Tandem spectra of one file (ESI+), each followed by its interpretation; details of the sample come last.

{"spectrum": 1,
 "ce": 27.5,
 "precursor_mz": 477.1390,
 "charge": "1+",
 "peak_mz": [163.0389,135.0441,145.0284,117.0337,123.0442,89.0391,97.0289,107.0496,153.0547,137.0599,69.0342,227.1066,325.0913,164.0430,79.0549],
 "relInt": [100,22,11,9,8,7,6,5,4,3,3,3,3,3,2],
 "assignment": ["C9H7O3+","C8H7O2+","C9H5O2+","C8H5O+","C7H7O2+","C7H5+","C5H5O2+","C7H7O+","","","","","","",""]}
Result: Ion formula C23H25O11+; adduct and structure open. Likely class: Cinnamic acids and derivatives. Confidence 1.00.

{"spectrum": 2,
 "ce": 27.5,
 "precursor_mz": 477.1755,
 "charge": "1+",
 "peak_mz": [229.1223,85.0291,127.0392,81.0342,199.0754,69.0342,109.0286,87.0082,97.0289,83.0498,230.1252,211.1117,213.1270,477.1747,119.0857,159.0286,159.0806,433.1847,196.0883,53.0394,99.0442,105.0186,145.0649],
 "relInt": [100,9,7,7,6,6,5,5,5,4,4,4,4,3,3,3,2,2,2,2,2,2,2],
 "assignment": ["C15H17O2+","C4H5O2+","C6H7O3+","C5H5O+","C13H11O2+","C4H5O+","C6H5O2+","C3H3O3+","C5H5O2+","C5H7O+","","C15H15O+","","C24H29O10+ (precursor)","","","","","","","","",""]}
Result: Ion formula C24H29O10+; adduct and structure open. Confidence 0.91.

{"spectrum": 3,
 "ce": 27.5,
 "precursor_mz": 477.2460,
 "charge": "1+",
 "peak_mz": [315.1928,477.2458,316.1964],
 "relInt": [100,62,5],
 "assignment": ["C18H28NaO3+","C24H38NaO8+ (precursor)",""]}
Result: Ion C24H38NaO8+, likely [M+Na]+ of C24H38O8; structure open. Confidence 0.99.

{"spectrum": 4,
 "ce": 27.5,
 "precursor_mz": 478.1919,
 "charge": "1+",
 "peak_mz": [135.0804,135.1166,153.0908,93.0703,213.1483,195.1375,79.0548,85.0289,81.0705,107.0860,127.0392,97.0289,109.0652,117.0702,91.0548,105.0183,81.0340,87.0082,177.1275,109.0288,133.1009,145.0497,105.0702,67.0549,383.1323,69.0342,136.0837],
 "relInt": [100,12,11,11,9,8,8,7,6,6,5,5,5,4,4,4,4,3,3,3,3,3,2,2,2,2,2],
 "assignment": ["C9H11O+","C10H15+","C9H13O2+","C7H9+","C12H21O3+","C12H19O2+","C6H7+","C4H5O2+","C6H9+","C8H11+","C6H7O3+","C5H5O2+","C7H9O+","C9H9+","C7H7+","","","","","","","","","","","",""]}
Result: Tentative composition C20H32NO12+. Confidence 0.89.

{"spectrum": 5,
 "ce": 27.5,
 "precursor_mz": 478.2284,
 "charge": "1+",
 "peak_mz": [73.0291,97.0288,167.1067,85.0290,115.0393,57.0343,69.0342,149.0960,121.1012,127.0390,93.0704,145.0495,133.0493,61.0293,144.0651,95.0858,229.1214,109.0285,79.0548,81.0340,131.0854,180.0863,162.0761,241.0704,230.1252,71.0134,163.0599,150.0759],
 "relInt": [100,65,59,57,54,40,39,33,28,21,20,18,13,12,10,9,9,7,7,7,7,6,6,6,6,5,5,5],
 "assignment": ["C3H5O2+","C5H5O2+","C10H15O2+","C4H5O2+","C5H7O3+","C3H5O+","C4H5O+","C10H13O+","C9H13+","C6H7O3+","C7H9+","C6H9O4+","C5H9O4+","C2H5O2+","","C7H11+","","C6H5O2+","C6H7+","C5H5O+","C10H11+","C6H14NO5+","C6H12NO4+","C11H13O6+","","C3H3O2+","C6H11O5+","C5H12NO4+"]}
Result: Ion C21H36NO11+, likely [M+NH4]+ of C21H32O11; structure open. Confidence 0.98.
Ranked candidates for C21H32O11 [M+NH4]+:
CC1(C)C2CC=C(C(=O)OC3OC(COC4OCC(O)C(O)C4O)C(O)C(O)C3O)C1C2 21%
C=C(C)C1CC=C(C(=O)OC2OC(COC3OCC(O)C(O)C3O)C(O)C(O)C2O)CC1 9%
none of these 70%

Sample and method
Source given for the study: Leonurus japonicus
Acquired on: Q Exactive
Data set: Reference metabolome of Leonurus japonicus, several tissues, redundant spectra removed
